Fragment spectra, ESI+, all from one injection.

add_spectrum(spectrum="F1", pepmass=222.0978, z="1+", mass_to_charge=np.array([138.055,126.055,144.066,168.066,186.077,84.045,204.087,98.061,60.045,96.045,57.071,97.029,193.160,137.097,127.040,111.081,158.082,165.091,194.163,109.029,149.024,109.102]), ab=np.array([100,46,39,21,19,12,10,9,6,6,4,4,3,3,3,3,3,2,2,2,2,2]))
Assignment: [M+H]+, C8H15NO6, CC(=O)NC1C(O)OC(CO)C(O)C1O, N-acetylglucosamine [level 2] Ambiguous: N-Acetyl-D-Mannosamine (CC(O)=NC(C=O)C(O)C(O)C(O)CO) fits too. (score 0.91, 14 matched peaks). It comes off at 9 s.
Peaks: 204.087 = C8H14NO5+ (loss of H2O); 186.077 = C8H12NO4+ (loss of 2 H2O); 168.066 = C8H10NO3+ (loss of 3 H2O); 144.066 = C6H10NO3+ (loss of C2H6O3); 138.055 = C7H8NO2+ (loss of CH8O4); 127.040 = C6H7O3+ (loss of C2H9NO3); 126.055 = C6H8NO2+ (loss of C2H8O4); 109.029 = C6H5O2+; 98.061 = C5H8NO+; 97.029 = C5H5O2+; 96.045 = C5H6NO+; 84.045 = C4H6NO+; 60.045 = C2H6NO+

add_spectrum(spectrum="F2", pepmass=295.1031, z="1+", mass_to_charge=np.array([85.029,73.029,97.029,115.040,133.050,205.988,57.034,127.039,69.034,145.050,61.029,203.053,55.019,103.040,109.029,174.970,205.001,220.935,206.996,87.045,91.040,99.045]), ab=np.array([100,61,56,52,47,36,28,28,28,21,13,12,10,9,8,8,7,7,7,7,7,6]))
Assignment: Ion formula C11H19O9+; adduct and structure open. It comes off at 10 s.
Peaks: 145.050 = C6H9O4+; 133.050 = C5H9O4+; 127.039 = C6H7O3+; 115.040 = C5H7O3+; 109.029 = C6H5O2+; 103.040 = C4H7O3+; 99.045 = C5H7O2+; 97.029 = C5H5O2+; 91.040 = C3H7O3+; 87.045 = C4H7O2+; 85.029 = C4H5O2+; 73.029 = C3H5O2+; 69.034 = C4H5O+; 61.029 = C2H5O2+; 57.034 = C3H5O+; 55.019 = C3H3O+

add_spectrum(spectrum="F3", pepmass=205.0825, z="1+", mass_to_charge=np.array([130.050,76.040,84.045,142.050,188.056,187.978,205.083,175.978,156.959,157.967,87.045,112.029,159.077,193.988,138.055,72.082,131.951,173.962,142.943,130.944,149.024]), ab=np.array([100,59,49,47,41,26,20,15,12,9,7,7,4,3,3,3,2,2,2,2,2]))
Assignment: Ion C7H13N2O5+, likely [M+H]+ of C7H12N2O5; structure open. Likely class: Carboxylic acids and derivatives. It comes off at 11 s.
Chance of each structure for C7H12N2O5 [M+H]+: Glutamylglycine, NC(CCC(=O)NCC(=O)O)C(=O)O: 0.20; not listed: 0.80
Peaks: 205.083 = C7H13N2O5+ precursor; 188.056 = C7H10NO5+ (loss of NH3); 142.050 = C6H8NO3+ (loss of CH5NO2); 130.050 = C5H8NO3+ (loss of C2H5NO2); 87.045 = C4H7O2+; 84.045 = C4H6NO+; 76.040 = C2H6NO2+

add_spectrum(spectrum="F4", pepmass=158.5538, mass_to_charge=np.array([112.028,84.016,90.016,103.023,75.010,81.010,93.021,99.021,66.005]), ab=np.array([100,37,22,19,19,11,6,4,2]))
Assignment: Unknown. It comes off at 11 s.

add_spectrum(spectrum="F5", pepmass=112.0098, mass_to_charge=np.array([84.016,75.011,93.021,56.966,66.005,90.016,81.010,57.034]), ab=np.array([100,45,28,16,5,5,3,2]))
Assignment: No annotation. It comes off at 12 s.

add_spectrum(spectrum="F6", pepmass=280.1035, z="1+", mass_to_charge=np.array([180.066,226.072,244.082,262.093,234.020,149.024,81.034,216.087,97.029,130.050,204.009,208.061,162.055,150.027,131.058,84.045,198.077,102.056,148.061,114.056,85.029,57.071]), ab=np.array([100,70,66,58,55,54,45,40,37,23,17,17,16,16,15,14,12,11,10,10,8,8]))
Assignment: Ion C10H18NO8+, likely [M+H]+ of C10H17NO8; structure open. It comes off at 12 s.
Chance of each structure for C10H17NO8 [M+H]+: O=C(O)CCC(NCC(=O)C(O)C(O)CO)C(=O)O (in silico): 0.05; NC(CCC(=O)O)C(=O)OCC1OC(O)C(O)C1O: 0.03; O=C(O)CCC(NCC1(O)OCC(O)C1O)C(=O)O (in silico): 0.03; not listed: 0.89
Peaks: 262.093 = C10H16NO7+ (loss of H2O); 244.082 = C10H14NO6+ (loss of 2 H2O); 226.072 = C10H12NO5+ (loss of 3 H2O); 216.087 = C9H14NO5+ (loss of CH2O2 + H2O); 208.061 = C10H10NO4+ (loss of H8O4); 198.077 = C9H12NO4+ (loss of CH6O4); 180.066 = C9H10NO3+; 162.055 = C9H8NO2+; 149.024 = C8H5O3+; 148.061 = C5H10NO4+; 130.050 = C5H8NO3+; 114.056 = C5H8NO2+; 102.056 = C4H8NO2+; 97.029 = C5H5O2+; 85.029 = C4H5O2+; 84.045 = C4H6NO+; 81.034 = C5H5O+; 57.071 = C4H9+

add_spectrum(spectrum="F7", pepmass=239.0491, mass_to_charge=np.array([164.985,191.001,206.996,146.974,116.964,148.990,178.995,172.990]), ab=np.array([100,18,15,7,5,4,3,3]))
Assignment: No annotation. It comes off at 13 s.

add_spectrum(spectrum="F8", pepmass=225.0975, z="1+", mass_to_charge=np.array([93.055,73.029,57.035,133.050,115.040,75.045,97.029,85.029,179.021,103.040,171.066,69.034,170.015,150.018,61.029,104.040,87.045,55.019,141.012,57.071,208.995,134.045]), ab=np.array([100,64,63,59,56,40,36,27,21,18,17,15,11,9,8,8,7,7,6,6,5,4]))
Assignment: Ion C8H17O7+, likely [M+H]+ of C8H16O7; structure open. It comes off at 13 s.
Chance of each structure for C8H16O7 [M+H]+: 2-(2,3-dihydroxypropoxy)-5-(hydroxymethyl)oxolane-3,4-diol, OCC(O)COC1OC(CO)C(O)C1O: 0.20; 2-(2,3-dihydroxypropoxy)oxane-3,4,5-triol, OCC(O)COC1OCC(O)C(O)C1O: 0.10; 2-(1,3-dihydroxypropan-2-yloxy)oxane-3,4,5-triol, OCC(CO)OC1OCC(O)C(O)C1O: 0.05; not listed: 0.65
Peaks: 171.066 = C8H11O4+ (loss of 3 H2O); 133.050 = C5H9O4+ (loss of C3H8O3); 115.040 = C5H7O3+; 103.040 = C4H7O3+; 97.029 = C5H5O2+; 93.055 = C3H9O3+; 87.045 = C4H7O2+; 85.029 = C4H5O2+; 75.045 = C3H7O2+; 73.029 = C3H5O2+; 69.034 = C4H5O+; 61.029 = C2H5O2+; 57.071 = C4H9+; 57.035 = C3H5O+; 55.019 = C3H3O+

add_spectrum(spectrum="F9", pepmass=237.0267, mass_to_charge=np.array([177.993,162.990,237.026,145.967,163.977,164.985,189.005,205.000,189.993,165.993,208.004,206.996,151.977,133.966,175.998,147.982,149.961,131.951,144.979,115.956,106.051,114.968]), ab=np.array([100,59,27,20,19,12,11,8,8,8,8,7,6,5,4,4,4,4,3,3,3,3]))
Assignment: No confident match or formula. It comes off at 13 s.

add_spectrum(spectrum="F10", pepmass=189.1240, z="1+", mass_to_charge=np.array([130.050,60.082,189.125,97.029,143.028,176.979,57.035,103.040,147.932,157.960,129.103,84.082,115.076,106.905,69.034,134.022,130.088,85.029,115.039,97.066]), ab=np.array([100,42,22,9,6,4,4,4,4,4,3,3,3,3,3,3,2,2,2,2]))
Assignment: Ion formula C8H17N2O3+; adduct and structure open. It comes off at 13 s.
Peaks: 189.125 = C8H17N2O3+ precursor; 130.050 = C5H8NO3+ (loss of C3H9N); 97.029 = C5H5O2+ (loss of C3H12N2O); 60.082 = C3H10N+; 57.035 = C3H5O+

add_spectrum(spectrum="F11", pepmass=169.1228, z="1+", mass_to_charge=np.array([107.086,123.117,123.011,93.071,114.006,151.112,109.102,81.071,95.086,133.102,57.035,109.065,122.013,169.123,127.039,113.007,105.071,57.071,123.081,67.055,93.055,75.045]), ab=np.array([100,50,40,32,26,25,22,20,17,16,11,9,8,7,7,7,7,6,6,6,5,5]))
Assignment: Ion C10H17O2+, likely [M+H]+ of C10H16O2; structure open. It comes off at 14 s.
Peaks: 169.123 = C10H17O2+ precursor; 151.112 = C10H15O+ (loss of H2O); 133.102 = C10H13+ (loss of 2 H2O); 123.117 = C9H15+ (loss of CH2O2); 123.081 = C8H11O+ (loss of C2H6O); 109.102 = C8H13+ (loss of C2H4O2); 109.065 = C7H9O+ (loss of C3H8O); 107.086 = C8H11+ (loss of C2H6O2); 105.071 = C8H9+ (loss of C2H8O2); 95.086 = C7H11+ (loss of C3H6O2); 93.071 = C7H9+ (loss of C3H8O2); 81.071 = C6H9+ (loss of C4H8O2); 75.045 = C3H7O2+ (loss of C7H10); 67.055 = C5H7+; 57.071 = C4H9+; 57.035 = C3H5O+

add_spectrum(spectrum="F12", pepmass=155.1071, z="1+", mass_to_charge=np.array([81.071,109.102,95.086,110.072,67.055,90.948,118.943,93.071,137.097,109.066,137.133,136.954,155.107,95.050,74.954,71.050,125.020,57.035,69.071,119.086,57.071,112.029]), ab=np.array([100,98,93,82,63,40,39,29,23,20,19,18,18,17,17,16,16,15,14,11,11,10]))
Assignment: Ion C9H15O2+, likely [M+H]+ of C9H14O2; structure open. It comes off at 15 s.
Chance of each structure for C9H14O2 [M+H]+: 5-pent-1-enyloxolan-2-one, CCCC=CC1CCC(=O)O1: 0.20; not listed: 0.80
Peaks: 155.107 = C9H15O2+ precursor; 137.097 = C9H13O+ (loss of H2O); 119.086 = C9H11+ (loss of 2 H2O); 109.102 = C8H13+ (loss of CH2O2); 109.066 = C7H9O+ (loss of C2H6O); 95.086 = C7H11+ (loss of C2H4O2); 95.050 = C6H7O+ (loss of C3H8O); 93.071 = C7H9+ (loss of C2H6O2); 81.071 = C6H9+ (loss of C3H6O2); 71.050 = C4H7O+ (loss of C5H8O); 69.071 = C5H9+ (loss of C4H6O2); 67.055 = C5H7+ (loss of C4H8O2); 57.071 = C4H9+ (loss of C5H6O2); 57.035 = C3H5O+ (loss of C6H10O)

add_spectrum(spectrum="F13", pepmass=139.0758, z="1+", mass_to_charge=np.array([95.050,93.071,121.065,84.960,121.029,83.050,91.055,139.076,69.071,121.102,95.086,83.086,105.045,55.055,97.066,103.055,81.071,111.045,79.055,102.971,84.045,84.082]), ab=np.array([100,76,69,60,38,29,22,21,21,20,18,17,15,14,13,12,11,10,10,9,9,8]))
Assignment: Ion formula C8H11O2+; adduct and structure open. It comes off at 15 s.
Peaks: 139.076 = C8H11O2+ precursor; 121.065 = C8H9O+ (loss of H2O); 111.045 = C6H7O2+ (loss of C2H4); 103.055 = C8H7+ (loss of 2 H2O); 97.066 = C6H9O+ (loss of C2H2O); 95.086 = C7H11+ (loss of CO2); 95.050 = C6H7O+ (loss of C2H4O); 93.071 = C7H9+ (loss of CH2O2); 91.055 = C7H7+ (loss of CH4O2); 83.086 = C6H11+ (loss of C2O2); 83.050 = C5H7O+ (loss of C3H4O); 81.071 = C6H9+ (loss of C2H2O2); 79.055 = C6H7+ (loss of C2H4O2); 69.071 = C5H9+ (loss of C3H2O2); 55.055 = C4H7+ (loss of C4H4O2)

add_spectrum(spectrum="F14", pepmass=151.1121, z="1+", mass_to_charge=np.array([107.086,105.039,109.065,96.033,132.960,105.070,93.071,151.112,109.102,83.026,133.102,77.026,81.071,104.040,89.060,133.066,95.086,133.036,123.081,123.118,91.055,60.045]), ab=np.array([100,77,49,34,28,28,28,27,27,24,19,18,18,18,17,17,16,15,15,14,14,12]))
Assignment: Ion formula C10H15O+; adduct and structure open. It comes off at 16 s.
Peaks: 151.112 = C10H15O+ precursor; 133.102 = C10H13+ (loss of H2O); 123.118 = C9H15+ (loss of CO); 123.081 = C8H11O+ (loss of C2H4); 109.102 = C8H13+ (loss of C2H2O); 109.065 = C7H9O+ (loss of C3H6); 107.086 = C8H11+ (loss of C2H4O); 105.070 = C8H9+ (loss of C2H6O); 95.086 = C7H11+ (loss of C3H4O); 93.071 = C7H9+ (loss of C3H6O); 91.055 = C7H7+ (loss of C3H8O); 81.071 = C6H9+ (loss of C4H6O)

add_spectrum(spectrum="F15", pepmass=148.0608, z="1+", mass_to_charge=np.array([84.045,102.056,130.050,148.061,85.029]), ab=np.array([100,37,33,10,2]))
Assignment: Neutral formula C5H9NO4 ([M+H]+); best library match glutamic acid, SMILES NC(CCC(=O)O)C(=O)O. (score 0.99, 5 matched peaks). It comes off at 16 s.
Peaks: 148.061 = C5H10NO4+ precursor; 130.050 = C5H8NO3+ (loss of H2O); 102.056 = C4H8NO2+ (loss of CH2O2); 85.029 = C4H5O2+ (loss of CH5NO2); 84.045 = C4H6NO+ (loss of CH2O2 + H2O)

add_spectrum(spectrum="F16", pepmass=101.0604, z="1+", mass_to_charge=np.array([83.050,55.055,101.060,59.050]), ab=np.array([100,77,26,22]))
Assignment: Ion formula C5H9O2+; adduct and structure open. It comes off at 18 s.
Peaks: 101.060 = C5H9O2+ precursor; 83.050 = C5H7O+ (loss of H2O); 59.050 = C3H7O+ (loss of C2H2O); 55.055 = C4H7+ (loss of CH2O2)

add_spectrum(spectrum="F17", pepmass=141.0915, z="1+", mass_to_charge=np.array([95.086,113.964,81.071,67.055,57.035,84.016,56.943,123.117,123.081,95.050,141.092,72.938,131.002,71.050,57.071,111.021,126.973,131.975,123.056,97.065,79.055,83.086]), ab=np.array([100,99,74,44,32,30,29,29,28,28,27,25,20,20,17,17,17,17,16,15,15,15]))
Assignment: Ion C8H13O2+, likely [M+H]+ of C8H12O2; structure open. It comes off at 18 s.
Peaks: 141.092 = C8H13O2+ precursor; 123.081 = C8H11O+ (loss of H2O); 97.065 = C6H9O+ (loss of C2H4O); 95.086 = C7H11+ (loss of CH2O2); 95.050 = C6H7O+ (loss of C2H6O); 83.086 = C6H11+ (loss of C2H2O2); 81.071 = C6H9+ (loss of C2H4O2); 79.055 = C6H7+ (loss of C2H6O2); 71.050 = C4H7O+ (loss of C4H6O); 67.055 = C5H7+ (loss of C3H6O2); 57.071 = C4H9+ (loss of C4H4O2); 57.035 = C3H5O+ (loss of C5H8O)

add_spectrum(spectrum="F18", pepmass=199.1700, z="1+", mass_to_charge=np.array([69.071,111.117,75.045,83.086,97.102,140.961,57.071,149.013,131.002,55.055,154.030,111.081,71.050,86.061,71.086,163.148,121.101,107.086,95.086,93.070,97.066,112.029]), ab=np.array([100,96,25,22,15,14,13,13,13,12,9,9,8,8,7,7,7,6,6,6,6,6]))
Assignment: Ion formula C12H23O2+; adduct and structure open. It comes off at 29 s.
Peaks: 163.148 = C12H19+ (loss of 2 H2O); 121.101 = C9H13+ (loss of C3H10O2); 111.117 = C8H15+ (loss of C4H8O2); 111.081 = C7H11O+ (loss of C5H12O); 107.086 = C8H11+ (loss of C4H12O2); 97.102 = C7H13+; 97.066 = C6H9O+; 95.086 = C7H11+; 93.070 = C7H9+; 83.086 = C6H11+; 75.045 = C3H7O2+; 71.086 = C5H11+; 71.050 = C4H7O+; 69.071 = C5H9+; 57.071 = C4H9+; 55.055 = C4H7+

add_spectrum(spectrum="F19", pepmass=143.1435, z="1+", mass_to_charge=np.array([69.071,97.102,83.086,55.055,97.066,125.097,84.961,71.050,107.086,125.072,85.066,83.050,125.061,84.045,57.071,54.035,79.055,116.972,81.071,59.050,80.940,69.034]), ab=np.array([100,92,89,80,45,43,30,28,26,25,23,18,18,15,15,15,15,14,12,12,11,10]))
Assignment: Ion C9H19O+, likely [M+H]+ of C9H18O; structure open. It comes off at 29 s.
Peaks: 97.102 = C7H13+ (loss of C2H6O); 85.066 = C5H9O+ (loss of C4H10); 83.086 = C6H11+ (loss of C3H8O); 81.071 = C6H9+ (loss of C3H10O); 71.050 = C4H7O+ (loss of C5H12); 69.071 = C5H9+ (loss of C4H10O); 59.050 = C3H7O+ (loss of C6H12); 57.071 = C4H9+ (loss of C5H10O); 55.055 = C4H7+ (loss of C5H12O)

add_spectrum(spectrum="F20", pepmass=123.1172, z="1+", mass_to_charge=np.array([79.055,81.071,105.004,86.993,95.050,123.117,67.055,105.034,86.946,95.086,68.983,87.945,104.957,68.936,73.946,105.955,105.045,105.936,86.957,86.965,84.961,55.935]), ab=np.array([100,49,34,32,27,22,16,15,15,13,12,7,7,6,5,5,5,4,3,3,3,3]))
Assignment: Ion formula C9H15+; adduct and structure open. Another ion of the same compound would help confirm this. It comes off at 35 s.
Peaks: 123.117 = C9H15+ precursor; 95.086 = C7H11+ (loss of C2H4); 81.071 = C6H9+ (loss of C3H6); 79.055 = C6H7+ (loss of C3H8); 67.055 = C5H7+ (loss of C4H8)

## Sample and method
Organism or sample type: Mus musculus
Instrument: Q-Exactive
Study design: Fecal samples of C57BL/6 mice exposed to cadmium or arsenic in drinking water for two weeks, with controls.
Medium: drinking water
Time: 2 weeks exposure
Method: nanoLC Q-Exactive positive DDA
Strain: C57BL/6
Material: feces
Data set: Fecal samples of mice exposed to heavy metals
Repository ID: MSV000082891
